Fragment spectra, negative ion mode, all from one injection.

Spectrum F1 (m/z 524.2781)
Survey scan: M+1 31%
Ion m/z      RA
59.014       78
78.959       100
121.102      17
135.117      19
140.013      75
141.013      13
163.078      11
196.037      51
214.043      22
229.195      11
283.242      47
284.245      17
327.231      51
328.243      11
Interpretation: Lipid: LPE 22:6 (C27H44NO7P, [M-H]-). Double-bond position and branching are not determined. It comes off at 1.1 min. CE 35.
Peaks: 59.014 = C2H3O2-; 78.959 = O3P-; 121.102 = C9H13-; 140.013 = C2H7NO4P-; 229.195 = C17H25-; 283.242 = C21H31-; 327.231 = C15H36O5P- (C12H7NO2 lost)

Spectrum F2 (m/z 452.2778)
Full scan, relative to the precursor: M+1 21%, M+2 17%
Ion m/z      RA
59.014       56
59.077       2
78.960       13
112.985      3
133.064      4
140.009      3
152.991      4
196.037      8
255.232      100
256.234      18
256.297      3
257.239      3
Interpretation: LPE 16:0, C21H44NO7P, [M-H]-; lysophosphatidylethanolamine by its class-specific fragments. It comes off at 1.3 min. CE 35.
Peaks: 59.014 = C2H3O2-; 78.960 = O3P-; 196.037 = C5H11NO5P-; 255.232 = C16H31O2- (C5H12NO5P lost)

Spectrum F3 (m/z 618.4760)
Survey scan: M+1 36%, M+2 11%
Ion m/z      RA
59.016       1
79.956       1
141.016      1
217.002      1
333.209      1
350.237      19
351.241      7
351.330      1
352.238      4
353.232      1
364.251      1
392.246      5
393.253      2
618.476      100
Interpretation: No confident match or formula. It comes off at 3.6 min. CE 35.

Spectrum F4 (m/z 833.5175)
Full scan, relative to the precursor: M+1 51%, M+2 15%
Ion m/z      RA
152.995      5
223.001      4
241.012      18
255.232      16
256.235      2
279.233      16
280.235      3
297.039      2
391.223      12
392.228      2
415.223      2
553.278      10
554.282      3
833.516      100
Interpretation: Level 3: PI 16:0_18:2 | C43H79O13P | [M-H]-. It comes off at 4.1 min. CE 35.
Peaks: 152.995 = C3H6O5P-; 223.001 = C6H8O7P-; 241.012 = C6H10O8P-; 255.232 = C16H31O2-; 279.233 = C18H31O2-; 297.039 = C9H14O9P-; 553.278 = C25H46O11P-; 833.516 = C43H78O13P- (precursor)

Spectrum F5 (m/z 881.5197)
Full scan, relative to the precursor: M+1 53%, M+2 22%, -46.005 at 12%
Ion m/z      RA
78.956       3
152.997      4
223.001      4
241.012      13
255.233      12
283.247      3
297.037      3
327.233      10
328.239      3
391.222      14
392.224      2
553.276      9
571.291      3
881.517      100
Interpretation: PI 16:0_22:6, C47H79O13P, [M-H]-; phosphatidylinositol by its class-specific fragments. It comes off at 4.2 min. CE 35.
Peaks: 223.001 = C6H8O7P-; 241.012 = C6H10O8P-; 255.233 = C16H31O2-; 297.037 = C9H14O9P-; 327.233 = C22H31O2-; 553.276 = C25H46O11P-; 881.517 = C47H78O13P- (precursor)

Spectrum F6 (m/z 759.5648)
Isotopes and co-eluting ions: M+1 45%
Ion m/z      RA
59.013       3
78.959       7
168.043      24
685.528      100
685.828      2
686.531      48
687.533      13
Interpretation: Ion C41H80N2O8P-, likely [M+CH3COO]- of C39H77N2O6P; structure open. Class: Sphingolipids. Estimated probability 0.99. It comes off at 4.2 min. CE 35.
Peaks: 78.959 = O3P-; 168.043 = C4H11NO4P-; 685.528 = C38H74N2O6P- (C3H6O2 lost)

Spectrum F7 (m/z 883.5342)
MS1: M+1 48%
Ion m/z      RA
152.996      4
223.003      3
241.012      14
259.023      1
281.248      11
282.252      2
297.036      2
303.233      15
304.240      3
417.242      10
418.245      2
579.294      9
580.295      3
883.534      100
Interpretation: Fragments are those of a phosphatidylinositol. Mass fits PI 18:1_20:4, C47H81O13P, as [M-H]-. Double-bond positions are not determined. It comes off at 4.3 min. CE 35.
Peaks: 152.996 = C3H6O5P-; 241.012 = C6H10O8P-; 259.023 = C6H12O9P-; 281.248 = C18H33O2-; 303.233 = C20H31O2-; 304.240 = C20H32O2-•; 579.294 = C27H48O11P-; 883.534 = C47H80O13P- (precursor)

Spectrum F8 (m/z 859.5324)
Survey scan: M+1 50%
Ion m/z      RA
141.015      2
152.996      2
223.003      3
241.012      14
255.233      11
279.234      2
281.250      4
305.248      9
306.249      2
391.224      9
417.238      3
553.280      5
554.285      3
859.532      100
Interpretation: Head-group and chain ions give phosphatidylinositol: PI 16:0_20:3, C45H81O13P, [M-H]-. Chain lengths come from the fragments; sn-positions and double-bond positions are open. It comes off at 4.3 min. CE 35.
Peaks: 152.996 = C3H6O5P-; 241.012 = C6H10O8P-; 255.233 = C16H31O2-; 279.234 = C18H31O2-; 281.250 = C18H33O2-; 305.248 = C20H33O2-; 391.224 = C19H36O6P-; 553.280 = C25H46O11P-; 859.532 = C45H80O13P- (precursor)

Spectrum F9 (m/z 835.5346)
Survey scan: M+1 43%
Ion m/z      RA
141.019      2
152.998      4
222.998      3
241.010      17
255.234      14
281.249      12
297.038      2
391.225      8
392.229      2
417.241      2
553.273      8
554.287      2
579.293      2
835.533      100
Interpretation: [M-H]- of PI 16:0_18:1, C43H81O13P (rule-based lipid annotation). It comes off at 4.4 min. CE 35.
Peaks: 255.234 = C16H31O2-; 281.249 = C18H33O2-; 297.038 = C9H14O9P-; 391.225 = C19H36O6P-; 417.241 = C21H38O6P-; 579.293 = C27H48O11P-; 835.533 = C43H80O13P- (precursor)

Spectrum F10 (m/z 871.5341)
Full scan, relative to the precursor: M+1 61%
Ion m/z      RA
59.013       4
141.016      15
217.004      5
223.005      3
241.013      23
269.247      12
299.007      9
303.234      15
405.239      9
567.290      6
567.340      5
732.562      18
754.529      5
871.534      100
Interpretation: Lipid: PI 17:0_20:4 (C46H81O13P, [M-H]-). It comes off at 4.5 min. CE 35.
Peaks: 59.013 = C2H3O2-; 241.013 = C6H10O8P-; 871.534 = C46H80O13P- (precursor)

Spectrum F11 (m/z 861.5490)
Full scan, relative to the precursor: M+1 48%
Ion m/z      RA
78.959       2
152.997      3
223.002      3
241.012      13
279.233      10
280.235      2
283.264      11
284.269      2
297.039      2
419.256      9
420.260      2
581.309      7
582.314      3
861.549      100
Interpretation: Lipid: PI 18:0_18:2 (C45H83O13P, [M-H]-). It comes off at 4.6 min. CE 35.
Peaks: 78.959 = O3P-; 223.002 = C6H8O7P-; 241.012 = C6H10O8P-; 279.233 = C18H31O2-; 283.264 = C18H35O2-; 419.256 = C21H40O6P-; 581.309 = C27H50O11P-; 861.549 = C45H82O13P- (precursor)

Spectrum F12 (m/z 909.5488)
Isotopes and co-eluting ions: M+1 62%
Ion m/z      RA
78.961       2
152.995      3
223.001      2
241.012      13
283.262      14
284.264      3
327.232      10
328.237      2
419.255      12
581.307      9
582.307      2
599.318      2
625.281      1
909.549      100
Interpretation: PI 40:6, C49H83O13P, [M-H]- (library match). Compound class: phosphatidylinositol. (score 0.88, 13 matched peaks). It comes off at 4.7 min. CE 35.
Peaks: 152.995 = C3H6O5P-; 223.001 = C6H8O7P-; 241.012 = C6H10O8P-; 327.232 = C22H31O2-; 419.255 = C21H40O6P-; 581.307 = C27H50O11P-; 599.318 = C27H52O12P-; 909.549 = C49H82O13P- (precursor)

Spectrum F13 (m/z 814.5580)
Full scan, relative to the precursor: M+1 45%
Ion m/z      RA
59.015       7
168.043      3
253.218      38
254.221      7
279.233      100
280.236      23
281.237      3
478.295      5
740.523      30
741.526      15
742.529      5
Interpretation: PC 16:1_18:2, C42H78NO8P, [M+CH3COO]-; phosphatidylcholine by its class-specific fragments. It comes off at 4.7 min. CE 35.
Peaks: 253.218 = C16H29O2-; 279.233 = C18H31O2-; 478.295 = C23H45NO7P-; 740.523 = C41H75NO8P- (C3H6O2 lost)

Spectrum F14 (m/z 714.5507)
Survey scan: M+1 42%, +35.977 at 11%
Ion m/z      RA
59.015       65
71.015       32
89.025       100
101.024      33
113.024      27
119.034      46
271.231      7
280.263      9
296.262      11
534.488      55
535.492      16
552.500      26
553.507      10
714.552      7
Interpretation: Ion C40H76NO9-, likely [M-H]- of C40H77NO9; structure open. Estimated probability 0.90. It comes off at 4.8 min. CE 35.
Peaks: 59.015 = C2H3O2-; 89.025 = C3H5O3-; 101.024 = C4H5O3-; 113.024 = C5H5O3-; 119.034 = C4H7O4-; 534.488 = C34H64NO3- (C6H12O6 lost); 552.500 = C34H66NO4- (C6H10O5 lost); 714.552 = C40H76NO9- (precursor)

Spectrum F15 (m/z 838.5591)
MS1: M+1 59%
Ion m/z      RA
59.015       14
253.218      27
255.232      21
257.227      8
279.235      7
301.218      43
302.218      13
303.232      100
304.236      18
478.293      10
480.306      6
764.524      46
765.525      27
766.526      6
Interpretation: Fragments are those of a phosphatidylcholine. Mass fits PC 36:5, C44H78NO8P, as [M+CH3COO]-. It comes off at 4.8 min. CE 35.
Peaks: 59.015 = C2H3O2-; 255.232 = C16H31O2-; 257.227 = C19H29-; 301.218 = C20H29O2-; 303.232 = C20H31O2-; 478.293 = C23H45NO7P-; 764.524 = C43H75NO8P- (C3H6O2 lost)

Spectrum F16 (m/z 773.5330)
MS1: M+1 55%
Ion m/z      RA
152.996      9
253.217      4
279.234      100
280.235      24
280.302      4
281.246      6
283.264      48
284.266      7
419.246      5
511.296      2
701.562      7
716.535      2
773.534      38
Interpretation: Level 3: PG 18:0_18:2 | C42H79O10P | [M-H]-. It comes off at 4.9 min. CE 35.
Peaks: 152.996 = C3H6O5P-; 279.234 = C18H31O2-; 283.264 = C18H35O2-; 773.534 = C42H78O10P- (precursor)

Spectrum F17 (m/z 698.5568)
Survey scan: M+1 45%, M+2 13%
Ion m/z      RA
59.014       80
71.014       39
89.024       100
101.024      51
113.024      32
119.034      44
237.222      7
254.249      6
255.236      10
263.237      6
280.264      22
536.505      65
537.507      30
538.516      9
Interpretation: Ion formula C40H76NO8-; adduct and structure open. Class: Sphingolipids. Estimated probability 0.96. It comes off at 5.0 min. CE 35.
Peaks: 59.014 = C2H3O2-; 71.014 = C3H3O2-; 89.024 = C3H5O3-; 101.024 = C4H5O3-; 113.024 = C5H5O3-; 119.034 = C4H7O4-; 237.222 = C16H29O-; 254.249 = C16H32NO-; 263.237 = C18H31O-; 280.264 = C18H34NO-; 536.505 = C34H66NO3- (C6H10O5 lost)

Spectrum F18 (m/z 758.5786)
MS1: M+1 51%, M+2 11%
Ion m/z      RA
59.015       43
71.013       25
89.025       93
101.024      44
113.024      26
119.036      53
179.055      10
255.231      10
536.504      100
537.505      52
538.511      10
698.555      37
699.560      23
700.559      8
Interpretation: Ion formula C42H80NO10-; adduct and structure open. Estimated probability 0.99. It comes off at 5.0 min. CE 35.
Peaks: 71.013 = C3H3O2-; 89.025 = C3H5O3-; 101.024 = C4H5O3-; 113.024 = C5H5O3-; 119.036 = C4H7O4-; 536.504 = C34H66NO3-; 698.555 = C40H76NO8- (C2H4O2 lost)

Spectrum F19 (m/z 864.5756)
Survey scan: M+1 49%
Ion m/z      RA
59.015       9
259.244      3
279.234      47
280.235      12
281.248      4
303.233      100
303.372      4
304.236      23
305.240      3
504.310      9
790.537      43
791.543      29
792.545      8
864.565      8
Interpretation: Head-group and chain ions give phosphatidylcholine: PC 18:2_20:4, C46H80NO8P, [M+CH3COO]-. Chain lengths come from the fragments; sn-positions and double-bond positions are open. It comes off at 5.0 min. CE 35.
Peaks: 59.015 = C2H3O2-; 279.234 = C18H31O2-; 303.233 = C20H31O2-; 504.310 = C25H47NO7P-; 790.537 = C45H77NO8P- (C3H6O2 lost)

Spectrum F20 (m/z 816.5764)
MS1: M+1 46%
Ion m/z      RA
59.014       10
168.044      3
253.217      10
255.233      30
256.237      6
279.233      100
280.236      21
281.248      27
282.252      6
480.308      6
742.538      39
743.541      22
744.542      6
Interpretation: Level 3: PC 16:0_18:2 | C42H80NO8P | [M+CH3COO]-. Double-bond positions are not determined. It comes off at 5.1 min. CE 35.
Peaks: 59.014 = C2H3O2-; 253.217 = C16H29O2-; 255.233 = C16H31O2-; 279.233 = C18H31O2-; 281.248 = C18H33O2-; 480.308 = C23H47NO7P-; 742.538 = C41H77NO8P- (C3H6O2 lost)

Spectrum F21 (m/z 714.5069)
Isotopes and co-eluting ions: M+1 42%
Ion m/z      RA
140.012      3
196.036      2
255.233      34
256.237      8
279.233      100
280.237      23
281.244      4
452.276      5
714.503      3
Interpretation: Fragments are those of a phosphatidylethanolamine. Mass fits PE 16:0_18:2, C39H74NO8P, as [M-H]-. Chain lengths come from the fragments; sn-positions and double-bond positions are open. It comes off at 5.4 min. CE 35.
Peaks: 255.233 = C16H31O2-; 279.233 = C18H31O2-; 452.276 = C21H43NO7P-; 714.503 = C39H73NO8P- (precursor)

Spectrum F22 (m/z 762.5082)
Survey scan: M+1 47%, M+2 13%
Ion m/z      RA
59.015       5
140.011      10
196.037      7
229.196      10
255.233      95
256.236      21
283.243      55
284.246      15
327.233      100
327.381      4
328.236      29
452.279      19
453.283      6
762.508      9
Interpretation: Lipid: PE 16:0_22:6 (C43H74NO8P, [M-H]-). Double-bond positions are not determined. It comes off at 5.4 min. CE 35.
Peaks: 140.011 = C2H7NO4P-; 229.196 = C17H25-; 255.233 = C16H31O2-; 283.243 = C21H31-; 327.233 = C22H31O2-; 762.508 = C43H73NO8P- (precursor)

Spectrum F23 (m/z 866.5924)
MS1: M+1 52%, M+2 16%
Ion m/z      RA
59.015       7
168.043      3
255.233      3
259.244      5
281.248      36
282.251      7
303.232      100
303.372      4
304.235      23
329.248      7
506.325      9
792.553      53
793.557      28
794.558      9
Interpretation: Fragments are those of a phosphatidylcholine. Mass fits PC 18:1_20:4, C46H82NO8P, as [M+CH3COO]-. Double-bond positions are not determined. It comes off at 5.4 min. CE 35.
Peaks: 259.244 = C19H31-; 281.248 = C18H33O2-; 303.232 = C20H31O2-; 329.248 = C22H33O2-; 506.325 = C25H49NO7P-; 792.553 = C45H79NO8P- (C3H6O2 lost)

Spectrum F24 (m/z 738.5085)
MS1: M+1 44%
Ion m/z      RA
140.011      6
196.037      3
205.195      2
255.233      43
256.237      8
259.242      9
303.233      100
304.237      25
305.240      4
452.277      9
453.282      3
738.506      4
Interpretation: [M-H]- of PE 16:0_20:4, C41H74NO8P (rule-based lipid annotation). Chain lengths come from the fragments; sn-positions and double-bond positions are open. It comes off at 5.4 min. CE 35.
Peaks: 140.011 = C2H7NO4P-; 255.233 = C16H31O2-; 259.242 = C19H31-; 303.233 = C20H31O2-; 452.277 = C21H43NO7P-; 738.506 = C41H73NO8P- (precursor)

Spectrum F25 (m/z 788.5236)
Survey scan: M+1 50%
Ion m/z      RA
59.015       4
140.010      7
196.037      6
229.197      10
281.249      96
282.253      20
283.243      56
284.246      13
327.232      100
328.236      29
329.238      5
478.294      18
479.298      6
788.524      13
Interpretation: Level 3: PE 18:1_22:6 | C45H76NO8P | [M-H]-. It comes off at 5.6 min. CE 35.
Peaks: 229.197 = C17H25-; 281.249 = C18H33O2-; 283.243 = C21H31-; 327.232 = C22H31O2-; 788.524 = C45H75NO8P- (precursor)

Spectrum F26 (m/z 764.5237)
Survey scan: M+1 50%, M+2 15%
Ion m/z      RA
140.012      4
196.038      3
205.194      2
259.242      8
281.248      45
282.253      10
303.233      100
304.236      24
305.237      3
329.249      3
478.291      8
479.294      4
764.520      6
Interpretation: Head-group and chain ions give phosphatidylethanolamine: PE 18:1_20:4, C43H76NO8P, [M-H]-. Double-bond positions are not determined. It comes off at 5.6 min. CE 35.
Peaks: 259.242 = C19H31-; 281.248 = C18H33O2-; 303.233 = C20H31O2-; 764.520 = C43H75NO8P- (precursor)

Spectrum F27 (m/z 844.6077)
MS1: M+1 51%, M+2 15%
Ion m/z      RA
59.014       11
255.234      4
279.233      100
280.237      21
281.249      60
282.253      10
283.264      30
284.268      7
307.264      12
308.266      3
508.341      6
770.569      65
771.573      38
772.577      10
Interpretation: phosphatidylcholine; PC 36:2; C44H84NO8P; [M+CH3COO]-. Sum composition; the individual chains are not resolved. It comes off at 5.7 min. CE 35.
Peaks: 59.014 = C2H3O2-; 255.234 = C16H31O2-; 279.233 = C18H31O2-; 281.249 = C18H33O2-; 283.264 = C18H35O2-; 307.264 = C20H35O2-; 508.341 = C25H51NO7P-; 770.569 = C43H81NO8P- (C3H6O2 lost)

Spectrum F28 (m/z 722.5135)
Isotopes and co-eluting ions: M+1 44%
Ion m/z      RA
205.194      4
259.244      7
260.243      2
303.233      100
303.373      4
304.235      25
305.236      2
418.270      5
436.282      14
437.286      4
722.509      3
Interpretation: Ion C41H73NO7P-, likely [M-H]- of C41H74NO7P; structure open. Class: Glycerophospholipids. Estimated probability 0.97. It comes off at 5.8 min. CE 35.
Peaks: 259.244 = C19H31-; 303.233 = C20H31O2-; 436.282 = C21H43NO6P-; 722.509 = C41H73NO7P- (precursor)

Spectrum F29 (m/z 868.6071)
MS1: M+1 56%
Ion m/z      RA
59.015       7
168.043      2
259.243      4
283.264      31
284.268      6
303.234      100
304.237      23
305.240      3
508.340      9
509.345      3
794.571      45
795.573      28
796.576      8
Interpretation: [M+CH3COO]- of PC 18:0_20:4, C46H84NO8P (rule-based lipid annotation). Double-bond positions are not determined. It comes off at 5.8 min. CE 35.
Peaks: 259.243 = C19H31-; 283.264 = C18H35O2-; 303.234 = C20H31O2-; 508.340 = C25H51NO7P-; 794.571 = C45H81NO8P- (C3H6O2 lost)

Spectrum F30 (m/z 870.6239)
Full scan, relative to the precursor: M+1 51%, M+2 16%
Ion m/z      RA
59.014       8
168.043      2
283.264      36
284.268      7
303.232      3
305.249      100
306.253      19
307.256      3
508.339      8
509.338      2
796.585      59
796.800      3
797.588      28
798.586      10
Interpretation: [M+CH3COO]- of PC 18:0_20:3, C46H86NO8P (rule-based lipid annotation). Chain lengths come from the fragments; sn-positions and double-bond positions are open. It comes off at 6.1 min. CE 35.
Peaks: 59.014 = C2H3O2-; 283.264 = C18H35O2-; 305.249 = C20H33O2-; 508.339 = C25H51NO7P-; 796.585 = C45H83NO8P- (C3H6O2 lost)

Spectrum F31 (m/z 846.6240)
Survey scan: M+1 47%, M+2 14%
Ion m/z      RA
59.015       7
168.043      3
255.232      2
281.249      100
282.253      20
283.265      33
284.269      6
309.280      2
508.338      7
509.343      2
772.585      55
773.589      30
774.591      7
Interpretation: Head-group and chain ions give phosphatidylcholine: PC 18:0_18:1, C44H86NO8P, [M+CH3COO]-. It comes off at 6.2 min. CE 35.
Peaks: 59.015 = C2H3O2-; 281.249 = C18H33O2-; 283.265 = C18H35O2-; 772.585 = C43H83NO8P- (C3H6O2 lost)

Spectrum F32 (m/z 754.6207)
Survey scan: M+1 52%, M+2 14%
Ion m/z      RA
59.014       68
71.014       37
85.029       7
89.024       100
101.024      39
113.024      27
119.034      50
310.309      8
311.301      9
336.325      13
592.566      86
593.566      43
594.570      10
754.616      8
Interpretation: Ion formula C44H84NO8-; adduct and structure open. Class: Sphingolipids. Estimated probability 0.99. It comes off at 6.3 min. CE 35.
Peaks: 59.014 = C2H3O2-; 71.014 = C3H3O2-; 85.029 = C4H5O2-; 89.024 = C3H5O3-; 101.024 = C4H5O3-; 113.024 = C5H5O3-; 119.034 = C4H7O4-; 592.566 = C38H74NO3- (C6H10O5 lost); 754.616 = C44H84NO8- (precursor)

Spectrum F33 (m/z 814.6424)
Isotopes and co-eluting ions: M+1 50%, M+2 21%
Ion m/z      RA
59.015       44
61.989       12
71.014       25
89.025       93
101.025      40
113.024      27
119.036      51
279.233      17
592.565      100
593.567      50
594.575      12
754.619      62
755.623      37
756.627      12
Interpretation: Ion formula C46H88NO10-; adduct and structure open. Estimated probability 0.98. It comes off at 6.3 min. CE 35.
Peaks: 59.015 = C2H3O2-; 71.014 = C3H3O2-; 89.025 = C3H5O3-; 101.025 = C4H5O3-; 113.024 = C5H5O3-; 119.036 = C4H7O4-; 279.233 = C18H31O2-; 592.565 = C38H74NO3-; 754.619 = C44H84NO8- (C2H4O2 lost)

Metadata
Acquired on: Agilent 6530 QTOF
Sample metadata: method: lipidomics, negative mode, reversed phase C18, Agilent 6530 QTOF; run type: pooled QC; material: Blood (serum); sample source: Serum; chromatography: Reversed phase; Agilent ZORBAX Eclipse Plus C18 (50 x 2.1mm,1.8um)
Data set: A multi-omic census reveals obesity-associated microRNA miR-let-7 as novel instigator of adipose mitochondrial dysfunction and of intergenerational metabolic decline.
Accession: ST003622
